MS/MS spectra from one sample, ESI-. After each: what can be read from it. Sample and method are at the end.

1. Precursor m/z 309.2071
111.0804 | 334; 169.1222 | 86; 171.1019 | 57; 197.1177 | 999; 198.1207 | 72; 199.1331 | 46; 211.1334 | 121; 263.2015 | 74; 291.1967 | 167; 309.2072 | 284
Composition C18H29O4-; not identified further. Collision energy 27.5.
Peaks: 171.1019 C9H15O3-; 197.1177 C11H17O3-; 211.1334 C12H19O3- (C6H10O lost); 263.2015 C17H27O2- (CH2O2 lost); 291.1967 C18H27O3- (H2O lost); 309.2072 C18H29O4- precursor

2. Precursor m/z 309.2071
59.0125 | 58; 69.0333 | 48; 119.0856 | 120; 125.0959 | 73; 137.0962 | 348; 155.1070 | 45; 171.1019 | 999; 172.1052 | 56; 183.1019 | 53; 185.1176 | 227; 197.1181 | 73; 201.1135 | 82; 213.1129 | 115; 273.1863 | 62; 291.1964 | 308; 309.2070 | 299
Composition C18H29O4-; not identified further. Likely class: Fatty Acyls. Collision energy 27.5.
Peaks: 155.1070 C9H15O2-; 171.1019 C9H15O3-; 183.1019 C10H15O3-; 185.1176 C10H17O3-; 197.1181 C11H17O3-; 201.1135 C10H17O4-; 213.1129 C11H17O4- (C7H12 lost); 273.1863 C18H25O2- (2 H2O lost); 291.1964 C18H27O3- (H2O lost); 309.2070 C18H29O4- precursor

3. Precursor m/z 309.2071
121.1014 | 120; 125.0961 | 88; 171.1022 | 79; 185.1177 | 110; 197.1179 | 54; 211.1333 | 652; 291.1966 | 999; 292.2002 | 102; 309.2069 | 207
Composition C18H29O4-; not identified further. Collision energy 27.5.
Peaks: 121.1014 C9H13-; 171.1022 C9H15O3-; 185.1177 C10H17O3-; 197.1179 C11H17O3-; 211.1333 C12H19O3- (C6H10O lost); 291.1966 C18H27O3- (H2O lost); 309.2069 C18H29O4- precursor

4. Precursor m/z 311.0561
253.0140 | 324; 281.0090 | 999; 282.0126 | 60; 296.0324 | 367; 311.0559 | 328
Ion C17H11O6-, likely [M-H]- of C17H12O6; structure open. Collision energy 27.5.

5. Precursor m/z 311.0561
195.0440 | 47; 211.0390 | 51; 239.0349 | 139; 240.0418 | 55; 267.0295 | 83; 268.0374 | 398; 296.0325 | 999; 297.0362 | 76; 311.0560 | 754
Ion C17H11O6-, likely [M-H]- of C17H12O6; structure open. Collision energy 27.5.
Peaks: 268.0374 C15H8O5-•; 311.0560 C17H11O6- precursor

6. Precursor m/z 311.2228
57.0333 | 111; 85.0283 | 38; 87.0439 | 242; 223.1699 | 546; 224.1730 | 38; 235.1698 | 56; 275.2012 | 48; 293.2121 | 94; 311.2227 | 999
Composition C18H31O4-; not identified further. Collision energy 27.5.
Peaks: 223.1699 C14H23O2- (C4H8O2 lost); 235.1698 C15H23O2- (C3H8O2 lost); 275.2012 C18H27O2- (2 H2O lost); 293.2121 C18H29O3- (H2O lost); 311.2227 C18H31O4- precursor

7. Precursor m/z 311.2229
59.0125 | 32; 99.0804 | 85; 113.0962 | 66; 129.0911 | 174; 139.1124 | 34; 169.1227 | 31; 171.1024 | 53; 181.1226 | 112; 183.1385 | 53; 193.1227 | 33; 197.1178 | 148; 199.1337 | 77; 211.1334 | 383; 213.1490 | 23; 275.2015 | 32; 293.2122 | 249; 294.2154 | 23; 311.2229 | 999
Composition C18H31O4-; not identified further. Collision energy 27.5.
Peaks: 139.1124 C9H15O-; 169.1227 C10H17O2-; 171.1024 C9H15O3-; 181.1226 C11H17O2-; 183.1385 C11H19O2-; 193.1227 C12H17O2-; 197.1178 C11H17O3-; 199.1337 C11H19O3-; 211.1334 C12H19O3-; 213.1490 C12H21O3- (C6H10O lost); 275.2015 C18H27O2- (2 H2O lost); 293.2122 C18H29O3- (H2O lost); 311.2229 C18H31O4- precursor

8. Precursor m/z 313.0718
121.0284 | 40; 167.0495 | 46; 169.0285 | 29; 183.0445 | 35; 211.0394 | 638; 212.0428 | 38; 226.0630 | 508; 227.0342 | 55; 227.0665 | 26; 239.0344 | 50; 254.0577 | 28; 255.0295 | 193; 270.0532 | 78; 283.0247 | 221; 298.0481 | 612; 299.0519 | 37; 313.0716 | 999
Ion C17H13O6-, likely [M-H]- of C17H14O6; structure open. Collision energy 27.5.
Peaks: 167.0495 C12H7O-; 183.0445 C12H7O2-; 211.0394 C13H7O3-; 226.0630 C14H10O3-•; 227.0342 C13H7O4- (C4H6O2 lost); 270.0532 C15H10O5-•; 298.0481 C16H10O6-•; 313.0716 C17H13O6- precursor

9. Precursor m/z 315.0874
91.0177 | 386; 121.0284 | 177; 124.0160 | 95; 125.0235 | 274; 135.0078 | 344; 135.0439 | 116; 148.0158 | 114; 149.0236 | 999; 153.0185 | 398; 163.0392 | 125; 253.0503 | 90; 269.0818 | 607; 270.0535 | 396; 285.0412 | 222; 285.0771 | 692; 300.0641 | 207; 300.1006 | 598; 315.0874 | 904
Composition C17H15O6-; not identified further. Collision energy 27.5.
Peaks: 125.0235 C6H5O3-; 149.0236 C8H5O3-; 153.0185 C7H5O4-; 163.0392 C9H7O3-; 253.0503 C15H9O4- (C2H6O2 lost); 269.0818 C16H13O4- (CH2O2 lost); 270.0535 C15H10O5-•; 285.0412 C15H9O6- (C2H6 lost); 285.0771 C16H13O5- (CH2O lost); 300.0641 C16H12O6-•; 315.0874 C17H15O6- precursor

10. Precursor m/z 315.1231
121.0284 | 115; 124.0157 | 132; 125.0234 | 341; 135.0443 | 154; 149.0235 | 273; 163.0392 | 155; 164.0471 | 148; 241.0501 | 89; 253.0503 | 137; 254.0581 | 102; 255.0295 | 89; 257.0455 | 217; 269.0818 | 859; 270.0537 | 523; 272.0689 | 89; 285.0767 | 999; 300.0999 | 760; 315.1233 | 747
Ion C18H19O5-, likely [M-H]- of C18H20O5; structure open. Collision energy 27.5.
Peaks: 124.0157 C6H4O3-•; 135.0443 C8H7O2-; 149.0235 C8H5O3-; 163.0392 C9H7O3-; 164.0471 C9H8O3-•; 241.0501 C14H9O4- (C4H10O lost); 253.0503 C15H9O4- (C3H10O lost); 254.0581 C15H10O4-•; 257.0455 C14H9O5- (C4H10 lost); 269.0818 C16H13O4- (C2H6O lost); 285.0767 C16H13O5- (C2H6 lost); 300.0999 C17H16O5-•; 315.1233 C18H19O5- precursor

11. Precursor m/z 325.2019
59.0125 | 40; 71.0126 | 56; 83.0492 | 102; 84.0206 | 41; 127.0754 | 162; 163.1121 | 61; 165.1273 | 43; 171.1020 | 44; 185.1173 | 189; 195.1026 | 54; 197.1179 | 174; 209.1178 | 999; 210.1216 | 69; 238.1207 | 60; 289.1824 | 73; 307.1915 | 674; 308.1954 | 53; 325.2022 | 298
Ion C18H29O5-, likely [M-H]- of C18H30O5; structure open. Collision energy 27.5.
Peaks: 163.1121 C11H15O-; 171.1020 C9H15O3-; 195.1026 C11H15O3-; 197.1179 C11H17O3-; 209.1178 C12H17O3-; 307.1915 C18H27O4- (H2O lost); 325.2022 C18H29O5- precursor

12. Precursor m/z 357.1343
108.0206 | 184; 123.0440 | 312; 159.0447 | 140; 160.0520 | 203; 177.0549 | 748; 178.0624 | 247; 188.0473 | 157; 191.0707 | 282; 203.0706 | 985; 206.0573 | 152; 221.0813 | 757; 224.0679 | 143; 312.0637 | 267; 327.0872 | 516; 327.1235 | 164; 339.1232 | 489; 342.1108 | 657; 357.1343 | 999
Composition C20H21O6-; not identified further. Collision energy 27.5.
Peaks: 159.0447 C10H7O2-; 177.0549 C10H9O3-; 188.0473 C11H8O3-•; 191.0707 C11H11O3-; 203.0706 C12H11O3-; 221.0813 C12H13O4-; 327.0872 C18H15O6- (C2H6 lost); 327.1235 C19H19O5- (CH2O lost); 339.1232 C20H19O5- (H2O lost); 342.1108 C19H18O6-•; 357.1343 C20H21O6- precursor

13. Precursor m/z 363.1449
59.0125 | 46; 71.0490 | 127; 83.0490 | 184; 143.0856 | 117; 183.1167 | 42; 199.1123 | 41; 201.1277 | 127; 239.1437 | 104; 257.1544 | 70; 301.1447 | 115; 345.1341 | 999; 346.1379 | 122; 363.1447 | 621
Ion C19H23O7-, likely [M-H]- of C19H24O7; structure open. Collision energy 27.5.
Peaks: 199.1123 C14H15O-; 201.1277 C14H17O-; 239.1437 C17H19O-; 257.1544 C17H21O2-; 301.1447 C18H21O4- (CH2O3 lost); 345.1341 C19H21O6- (H2O lost); 363.1447 C19H23O7- precursor

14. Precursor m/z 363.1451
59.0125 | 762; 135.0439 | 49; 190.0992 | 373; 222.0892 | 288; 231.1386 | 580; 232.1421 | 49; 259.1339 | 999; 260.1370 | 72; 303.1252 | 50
Ion C19H23O7-, likely [M-H]- of C19H24O7; structure open. Likely class: Prenol lipids. Collision energy 27.5.
Peaks: 190.0992 C12H14O2-•; 222.0892 C12H14O4-•; 231.1386 C15H19O2-; 259.1339 C16H19O3-

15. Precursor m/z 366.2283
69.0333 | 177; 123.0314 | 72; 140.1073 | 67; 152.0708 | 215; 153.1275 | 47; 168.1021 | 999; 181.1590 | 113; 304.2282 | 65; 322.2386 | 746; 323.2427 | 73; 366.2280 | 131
Ion C20H32NO5-, likely [M-H]- of C20H33NO5; structure open. Collision energy 27.5.
Peaks: 140.1073 C8H14NO-; 152.0708 C8H10NO2-; 168.1021 C9H14NO2-; 181.1590 C12H21O-; 304.2282 C19H30NO2- (CH2O3 lost); 322.2386 C19H32NO3- (CO2 lost); 366.2280 C20H32NO5- precursor

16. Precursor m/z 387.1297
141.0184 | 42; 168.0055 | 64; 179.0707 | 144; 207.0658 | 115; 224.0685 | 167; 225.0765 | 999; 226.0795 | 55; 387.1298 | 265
Ion C17H23O10-, likely [M-H]- of C17H24O10; structure open. Collision energy 27.5.
Peaks: 179.0707 C10H11O3-; 207.0658 C11H11O4-; 224.0685 C11H12O5-•; 225.0765 C11H13O5-; 387.1298 C17H23O10- precursor

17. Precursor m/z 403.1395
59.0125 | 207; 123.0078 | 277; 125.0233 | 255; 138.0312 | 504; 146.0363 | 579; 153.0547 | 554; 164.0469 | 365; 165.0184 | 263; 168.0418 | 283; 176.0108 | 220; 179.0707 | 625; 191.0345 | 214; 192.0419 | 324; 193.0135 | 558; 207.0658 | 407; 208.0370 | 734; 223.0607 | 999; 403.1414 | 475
Composition C21H23O8-; not identified further. Collision energy 27.5.
Peaks: 179.0707 C10H11O3-; 191.0345 C10H7O4-; 193.0135 C9H5O5-; 207.0658 C11H11O4-; 208.0370 C10H8O5-•; 223.0607 C11H11O5-; 403.1414 C21H23O8- precursor

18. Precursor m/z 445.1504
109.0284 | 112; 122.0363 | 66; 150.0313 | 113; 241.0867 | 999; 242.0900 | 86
Ion C23H25O9-, likely [M-H]- of C23H26O9; structure open. Collision energy 27.5.
Peaks: 241.0867 C15H13O3-

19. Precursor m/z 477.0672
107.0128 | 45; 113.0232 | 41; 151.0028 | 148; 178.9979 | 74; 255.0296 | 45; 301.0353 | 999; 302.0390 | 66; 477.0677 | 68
Quercetin-3-O-glucuronide, C21H18O13, [M-H]-, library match (level 2). SMILES O=C(O)C1OC(Oc2c(-c3ccc(O)c(O)c3)oc3cc(O)cc(O)c3c2=O)C(O)C(O)C1O Stereochemistry is not determined. Collision energy 27.5.
Peaks: 301.0353 C15H9O7-; 477.0677 C21H17O13- precursor

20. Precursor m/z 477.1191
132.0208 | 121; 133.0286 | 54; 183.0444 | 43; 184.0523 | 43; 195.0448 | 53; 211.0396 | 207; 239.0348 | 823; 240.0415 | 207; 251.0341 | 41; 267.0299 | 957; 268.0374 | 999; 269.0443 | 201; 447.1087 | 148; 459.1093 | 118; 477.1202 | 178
Ion C26H21O9-, likely [M-H]- of C26H22O9; structure open. Collision energy 27.5.
Peaks: 133.0286 C8H5O2-; 183.0444 C12H7O2-; 195.0448 C13H7O2-; 211.0396 C13H7O3-; 268.0374 C15H8O5-•; 447.1087 C25H19O8- (CH2O lost); 459.1093 C26H19O8- (H2O lost); 477.1202 C26H21O9- precursor

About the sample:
Species named by the depositors: Indigofera bungeana
Mass spectrometer: Q Exactive
Dataset: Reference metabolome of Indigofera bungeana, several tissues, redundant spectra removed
